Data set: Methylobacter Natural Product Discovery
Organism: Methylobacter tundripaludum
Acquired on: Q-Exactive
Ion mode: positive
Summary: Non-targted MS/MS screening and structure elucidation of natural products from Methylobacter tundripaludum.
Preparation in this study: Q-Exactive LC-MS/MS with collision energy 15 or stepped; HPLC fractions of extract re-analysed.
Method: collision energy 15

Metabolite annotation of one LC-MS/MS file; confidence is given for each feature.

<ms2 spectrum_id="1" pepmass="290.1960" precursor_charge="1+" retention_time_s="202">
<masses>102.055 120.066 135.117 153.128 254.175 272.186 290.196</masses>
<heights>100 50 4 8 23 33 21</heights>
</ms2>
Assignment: Likely formula C14H27NO5 ([M+H]+, ion C14H28NO5+). Likely class: Carboxylic acids and derivatives.
Structure candidates for C14H27NO5 [M+H]+, most likely first: 3-hydroxydecanoyl homoserine, CCCCCCCC(O)CC(=O)NC(CCO)C(=O)O (in silico): 12%; something else: 88%
Peaks: m/z 290.196 C14H28NO5+ (precursor); m/z 272.186 C14H26NO4+ (loss of H2O); m/z 254.175 C14H24NO3+ (loss of 2 H2O); m/z 153.128 C10H17O+ (loss of C4H11NO4); m/z 135.117 C10H15+ (loss of C4H13NO5); m/z 120.066 C4H10NO3+ (loss of C10H18O2); m/z 102.055 C4H8NO2+ (loss of C10H20O3)

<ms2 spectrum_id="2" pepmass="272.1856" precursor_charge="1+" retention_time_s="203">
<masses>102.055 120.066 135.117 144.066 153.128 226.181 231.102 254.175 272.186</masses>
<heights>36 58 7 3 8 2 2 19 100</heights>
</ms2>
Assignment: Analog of Thr-C9:0 (CCCCCCCCC(=O)NC(C(=O)O)C(C)O); mass difference +12.0000, +C. Ion C14H26NO4+, neutral C14H25NO4. The link is tentative. Co-elutes with 1, which gives this ion as a fragment: possibly formed in the source.
Peaks: m/z 272.186 C14H26NO4+ (precursor); m/z 254.175 C14H24NO3+ (loss of H2O); m/z 226.181 C13H24NO2+ (loss of CH2O2); m/z 153.128 C10H17O+ (loss of C4H9NO3); m/z 135.117 C10H15+ (loss of C4H11NO4); m/z 120.066 C4H10NO3+ (loss of C10H16O); m/z 102.055 C4H8NO2+ (loss of C10H18O2)

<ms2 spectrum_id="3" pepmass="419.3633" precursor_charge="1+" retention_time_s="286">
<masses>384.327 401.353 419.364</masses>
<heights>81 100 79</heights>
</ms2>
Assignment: Likely formula C26H46N2O2 ([M+H]+, ion C26H47N2O2+). Likely class: Fatty Acyls.
Structure candidates for C26H46N2O2 [M+H]+, most likely first: N-[[3-(aminomethyl)phenyl]methyl]-12-hydroxyoctadecanamide, CCCCCCC(O)CCCCCCCCCCC(=O)NCc1cccc(CN)c1: 24%; N-[[3-(aminomethyl)phenyl]methyl]-8-hydroxyoctadecanamide, CCCCCCCCCCC(O)CCCCCCC(=O)NCc1cccc(CN)c1: 3%; N-[[3-(aminomethyl)phenyl]methyl]-9-hydroxyoctadecanamide, CCCCCCCCCC(O)CCCCCCCC(=O)NCc1cccc(CN)c1: 3%; something else: 70%
Peaks: m/z 419.364 C26H47N2O2+ (precursor); m/z 401.353 C26H45N2O+ (loss of H2O); m/z 384.327 C26H42NO+ (loss of H2O + NH3)

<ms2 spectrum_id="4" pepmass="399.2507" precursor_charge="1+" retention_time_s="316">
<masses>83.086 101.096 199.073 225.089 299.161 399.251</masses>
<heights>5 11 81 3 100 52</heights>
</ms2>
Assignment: [M+H]+ of Tri(butoxyethyl)phosphate (C18H39O7P); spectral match. CCCCOCCOP(=O)(OCCOCCCC)OCCOCCCC The isomer CCCCOC(C)OP(=O)(OC(C)OCCCC)OC(C)OCCCC fits about as well.
Peaks: m/z 399.251 C18H40O7P+ (precursor); m/z 299.161 C12H28O6P+ (loss of C6H12O); m/z 225.089 C8H18O5P+ (loss of C10H22O2); m/z 199.073 C6H16O5P+; m/z 101.096 C6H13O+; m/z 83.086 C6H11+
